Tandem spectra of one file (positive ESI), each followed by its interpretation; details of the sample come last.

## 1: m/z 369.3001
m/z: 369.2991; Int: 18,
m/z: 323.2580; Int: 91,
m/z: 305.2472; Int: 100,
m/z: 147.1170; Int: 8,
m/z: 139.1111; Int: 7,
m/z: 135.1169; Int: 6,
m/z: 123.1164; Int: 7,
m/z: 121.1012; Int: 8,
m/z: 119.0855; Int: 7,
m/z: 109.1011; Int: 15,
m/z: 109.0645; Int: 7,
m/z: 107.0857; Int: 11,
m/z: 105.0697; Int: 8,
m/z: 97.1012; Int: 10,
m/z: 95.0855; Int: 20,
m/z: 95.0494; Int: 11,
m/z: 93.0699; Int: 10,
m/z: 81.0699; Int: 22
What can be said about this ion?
The ion is C22H41O4+. Observed at 7.3 min.
Peak assignments: 81.0699 C6H9+; 93.0699 C7H9+; 95.0494 C6H7O+; 95.0855 C7H11+; 97.1012 C7H13+; 105.0697 C8H9+; 107.0857 C8H11+; 109.0645 C7H9O+; 109.1011 C8H13+; 119.0855 C9H11+; 123.1164 C9H15+; 135.1169 C10H15+; 139.1111 C9H15O+; 147.1170 C11H15+; 305.2472 C20H33O2+ (loss of C2H8O2); 323.2580 C20H35O3+ (loss of C2H6O); 369.2991 precursor

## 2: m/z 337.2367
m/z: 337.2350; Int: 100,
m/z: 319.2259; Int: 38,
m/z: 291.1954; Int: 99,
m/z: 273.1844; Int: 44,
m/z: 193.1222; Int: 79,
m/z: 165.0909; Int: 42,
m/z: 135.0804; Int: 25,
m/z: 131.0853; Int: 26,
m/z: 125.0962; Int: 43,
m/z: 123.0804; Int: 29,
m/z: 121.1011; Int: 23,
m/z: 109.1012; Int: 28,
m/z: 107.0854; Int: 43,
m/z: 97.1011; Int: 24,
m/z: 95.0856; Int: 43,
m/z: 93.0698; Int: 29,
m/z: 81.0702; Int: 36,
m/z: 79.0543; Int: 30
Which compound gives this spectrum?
No confident match or formula. Observed at 5.5 min.

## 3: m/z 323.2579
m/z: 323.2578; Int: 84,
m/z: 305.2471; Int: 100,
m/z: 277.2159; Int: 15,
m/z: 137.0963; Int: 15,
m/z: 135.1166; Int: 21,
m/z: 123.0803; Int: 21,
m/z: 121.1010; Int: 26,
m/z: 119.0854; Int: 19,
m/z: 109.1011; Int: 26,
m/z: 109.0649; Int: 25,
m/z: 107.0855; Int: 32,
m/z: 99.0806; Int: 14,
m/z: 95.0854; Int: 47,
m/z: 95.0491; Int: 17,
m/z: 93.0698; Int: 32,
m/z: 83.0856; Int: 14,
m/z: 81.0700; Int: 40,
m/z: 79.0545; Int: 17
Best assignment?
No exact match. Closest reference: FA 18:3;O2 ([M+H-H2O]+ 293.2111), shifted by +30.0470 (+C2H6). Ion formula C20H35O3+. The scaffold is a hypothesis. Observed at 6.1 min.
Peak assignments: 79.0545 C6H7+; 81.0700 C6H9+; 83.0856 C6H11+; 93.0698 C7H9+; 95.0491 C6H7O+; 95.0854 C7H11+; 99.0806 C6H11O+; 107.0855 C8H11+; 109.0649 C7H9O+; 109.1011 C8H13+; 119.0854 C9H11+; 135.1166 C10H15+ (loss of C10H20O3); 137.0963 C9H13O+ (loss of C11H22O2); 305.2471 C20H33O2+ (loss of H2O); 323.2578 precursor

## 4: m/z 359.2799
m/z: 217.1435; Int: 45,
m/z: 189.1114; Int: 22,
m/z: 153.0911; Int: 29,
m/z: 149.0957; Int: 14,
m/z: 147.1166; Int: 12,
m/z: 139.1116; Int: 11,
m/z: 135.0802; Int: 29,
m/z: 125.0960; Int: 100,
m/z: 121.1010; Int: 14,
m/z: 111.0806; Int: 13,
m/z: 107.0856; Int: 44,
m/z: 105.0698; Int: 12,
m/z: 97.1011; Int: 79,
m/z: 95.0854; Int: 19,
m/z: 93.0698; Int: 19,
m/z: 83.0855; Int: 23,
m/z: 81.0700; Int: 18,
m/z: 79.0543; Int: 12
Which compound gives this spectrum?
The ion is C20H39O5+. Another ion of the same compound would help confirm this. Observed at 5.8 min.
Peak assignments: 79.0543 C6H7+; 81.0700 C6H9+; 83.0855 C6H11+; 93.0698 C7H9+; 95.0854 C7H11+; 97.1011 C7H13+; 105.0698 C8H9+; 107.0856 C8H11+; 111.0806 C7H11O+; 139.1116 C9H15O+; 147.1166 C11H15+; 149.0957 C10H13O+; 153.0911 C9H13O2+; 189.1114 C9H17O4+ (loss of C11H22O); 217.1435 C11H21O4+ (loss of C9H18O)

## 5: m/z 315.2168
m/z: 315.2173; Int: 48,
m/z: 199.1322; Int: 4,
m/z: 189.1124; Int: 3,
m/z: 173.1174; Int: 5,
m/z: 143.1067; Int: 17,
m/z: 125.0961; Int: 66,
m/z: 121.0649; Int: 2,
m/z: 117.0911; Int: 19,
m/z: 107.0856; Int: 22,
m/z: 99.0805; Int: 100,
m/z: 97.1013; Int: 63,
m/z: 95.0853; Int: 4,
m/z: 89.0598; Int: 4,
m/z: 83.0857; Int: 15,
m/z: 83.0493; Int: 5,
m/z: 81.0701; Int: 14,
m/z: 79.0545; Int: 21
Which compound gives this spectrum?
Ion formula probably C17H31O5+. Observed at 5.1 min.
Peak assignments: 79.0545 C6H7+; 81.0701 C6H9+; 83.0493 C5H7O+; 83.0857 C6H11+; 97.1013 C7H13+; 99.0805 C6H11O+; 107.0856 C8H11+; 117.0911 C6H13O2+ (loss of C11H18O3); 143.1067 C8H15O2+ (loss of C9H16O3); 173.1174 C9H17O3+ (loss of C8H14O2); 315.2173 precursor

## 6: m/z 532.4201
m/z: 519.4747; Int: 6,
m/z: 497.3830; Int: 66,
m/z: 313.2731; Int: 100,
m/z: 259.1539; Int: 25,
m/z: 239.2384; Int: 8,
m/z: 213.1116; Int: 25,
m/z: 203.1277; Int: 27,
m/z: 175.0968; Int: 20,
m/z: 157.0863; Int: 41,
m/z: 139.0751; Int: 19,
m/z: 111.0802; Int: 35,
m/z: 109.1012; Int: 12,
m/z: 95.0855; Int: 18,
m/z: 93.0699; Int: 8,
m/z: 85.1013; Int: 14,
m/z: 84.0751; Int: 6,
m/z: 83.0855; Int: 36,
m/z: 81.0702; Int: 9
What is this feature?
The ion is C29H58NO7+. Class: Glycerolipids. Observed at 8.3 min.
Peak assignments: 81.0702 C6H9+; 83.0855 C6H11+; 85.1013 C6H13+; 93.0699 C7H9+; 95.0855 C7H11+; 109.1012 C8H13+; 111.0802 C7H11O+; 139.0751 C8H11O2+; 157.0863 C8H13O3+; 175.0968 C8H15O4+; 203.1277 C10H19O4+; 213.1116 C11H17O4+; 259.1539 C13H23O5+; 313.2731 C19H37O3+; 497.3830 C29H53O6+ (loss of H2O + NH3)

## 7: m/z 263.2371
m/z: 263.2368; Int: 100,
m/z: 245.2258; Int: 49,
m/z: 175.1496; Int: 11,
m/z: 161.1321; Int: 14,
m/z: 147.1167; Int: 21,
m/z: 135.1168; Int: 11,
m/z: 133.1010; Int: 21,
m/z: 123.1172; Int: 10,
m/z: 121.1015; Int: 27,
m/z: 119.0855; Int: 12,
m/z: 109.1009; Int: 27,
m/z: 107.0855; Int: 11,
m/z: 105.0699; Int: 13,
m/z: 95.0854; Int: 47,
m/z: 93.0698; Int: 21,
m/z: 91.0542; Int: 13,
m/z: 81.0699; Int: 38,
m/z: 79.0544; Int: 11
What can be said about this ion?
The ion is C18H31O+. Class: Fatty Acyls. Observed at 7.3 min.
Peak assignments: 79.0544 C6H7+ (loss of C12H24O); 81.0699 C6H9+ (loss of C12H22O); 91.0542 C7H7+ (loss of C11H24O); 93.0698 C7H9+ (loss of C11H22O); 95.0854 C7H11+ (loss of C11H20O); 105.0699 C8H9+ (loss of C10H22O); 107.0855 C8H11+ (loss of C10H20O); 109.1009 C8H13+ (loss of C10H18O); 119.0855 C9H11+ (loss of C9H20O); 123.1172 C9H15+ (loss of C9H16O); 135.1168 C10H15+ (loss of C8H16O); 147.1167 C11H15+ (loss of C7H16O); 161.1321 C12H17+ (loss of C6H14O); 245.2258 C18H29+ (loss of H2O); 263.2368 precursor

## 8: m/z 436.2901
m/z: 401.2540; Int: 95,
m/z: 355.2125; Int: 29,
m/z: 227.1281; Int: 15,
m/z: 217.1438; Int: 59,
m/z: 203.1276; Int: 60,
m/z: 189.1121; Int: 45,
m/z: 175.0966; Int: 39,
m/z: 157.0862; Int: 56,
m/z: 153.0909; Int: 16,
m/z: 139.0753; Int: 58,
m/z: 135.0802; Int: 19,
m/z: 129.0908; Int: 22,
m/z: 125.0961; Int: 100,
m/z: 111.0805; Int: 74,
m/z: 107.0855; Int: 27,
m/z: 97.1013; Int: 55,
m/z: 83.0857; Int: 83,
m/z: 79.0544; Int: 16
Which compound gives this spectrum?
The ion is C21H42NO8+. Class: Fatty Acyls. Observed at 5.1 min.
Peak assignments: 79.0544 C6H7+; 83.0857 C6H11+; 97.1013 C7H13+; 107.0855 C8H11+; 111.0805 C7H11O+; 129.0908 C7H13O2+; 139.0753 C8H11O2+; 153.0909 C9H13O2+; 157.0862 C8H13O3+; 175.0966 C8H15O4+; 189.1121 C9H17O4+; 203.1276 C10H19O4+; 217.1438 C11H21O4+; 227.1281 C12H19O4+; 355.2125 C19H31O6+ (loss of C2H11NO2); 401.2540 C21H37O7+ (loss of H2O + NH3)

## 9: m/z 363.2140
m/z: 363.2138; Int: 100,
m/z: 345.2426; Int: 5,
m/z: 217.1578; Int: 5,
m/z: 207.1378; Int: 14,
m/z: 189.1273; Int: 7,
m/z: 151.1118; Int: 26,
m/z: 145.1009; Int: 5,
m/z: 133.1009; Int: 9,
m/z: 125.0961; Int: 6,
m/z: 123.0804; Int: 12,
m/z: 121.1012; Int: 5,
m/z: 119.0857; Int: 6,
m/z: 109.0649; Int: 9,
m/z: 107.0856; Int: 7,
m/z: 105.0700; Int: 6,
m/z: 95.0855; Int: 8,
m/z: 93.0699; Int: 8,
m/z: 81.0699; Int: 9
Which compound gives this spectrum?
The ion is C19H32NaO5+. Another ion of the same compound would help confirm this. Observed at 5.3 min.
Peak assignments: 81.0699 C6H9+; 93.0699 C7H9+; 95.0855 C7H11+; 105.0700 C8H9+; 107.0856 C8H11+; 109.0649 C7H9O+; 119.0857 C9H11+; 145.1009 C11H13+; 151.1118 C10H15O+; 189.1273 C13H17O+ (loss of C6H15NaO4); 207.1378 C13H19O2+ (loss of C6H13NaO3); 217.1578 C15H21O+ (loss of C4H11NaO4); 363.2138 precursor

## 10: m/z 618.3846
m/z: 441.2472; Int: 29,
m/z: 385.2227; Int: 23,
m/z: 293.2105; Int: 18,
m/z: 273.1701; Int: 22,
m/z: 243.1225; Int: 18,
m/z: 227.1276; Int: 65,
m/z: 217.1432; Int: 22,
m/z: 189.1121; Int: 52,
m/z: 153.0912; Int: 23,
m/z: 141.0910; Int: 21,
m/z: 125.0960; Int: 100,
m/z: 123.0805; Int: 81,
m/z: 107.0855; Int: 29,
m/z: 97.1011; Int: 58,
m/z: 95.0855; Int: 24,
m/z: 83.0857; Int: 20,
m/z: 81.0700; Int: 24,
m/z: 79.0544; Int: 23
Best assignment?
C31H56NO11+; most likely C31H52O11 as [M+NH4]+. No structure assigned. Observed at 5.9 min.
Peak assignments: 79.0544 C6H7+; 81.0700 C6H9+; 83.0857 C6H11+; 95.0855 C7H11+; 97.1011 C7H13+; 107.0855 C8H11+; 141.0910 C8H13O2+; 153.0912 C9H13O2+; 189.1121 C9H17O4+; 217.1432 C11H21O4+; 227.1276 C12H19O4+; 243.1225 C12H19O5+; 273.1701 C14H25O5+; 293.2105 C18H29O3+; 385.2227 C20H33O7+; 441.2472 C23H37O8+ (loss of C8H19NO3)

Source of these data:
Organism listed for the study: Homo sapiens
Instrument: Q Exactive
Preparation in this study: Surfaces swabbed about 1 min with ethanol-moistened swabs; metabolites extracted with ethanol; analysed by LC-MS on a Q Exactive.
Setting: house
Material: surface swab
Extract: ethanol
Study: Homechem LCMS data
Accession: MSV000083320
